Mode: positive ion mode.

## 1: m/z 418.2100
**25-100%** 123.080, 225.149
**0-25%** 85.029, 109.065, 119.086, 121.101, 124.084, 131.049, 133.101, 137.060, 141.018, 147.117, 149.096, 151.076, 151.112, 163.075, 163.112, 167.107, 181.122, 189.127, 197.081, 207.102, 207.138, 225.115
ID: No annotation. RT = 2.6 min

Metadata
Sample origin: Homo sapiens
MS platform: Q Exactive
Sample: extract: methanol; material: urine; clinical group: healthy; method: C18 positive ESI, Q Exactive
Dataset: Amerindians UrbanizationGradient
Keywords: feces, urine, skin, urban
MassIVE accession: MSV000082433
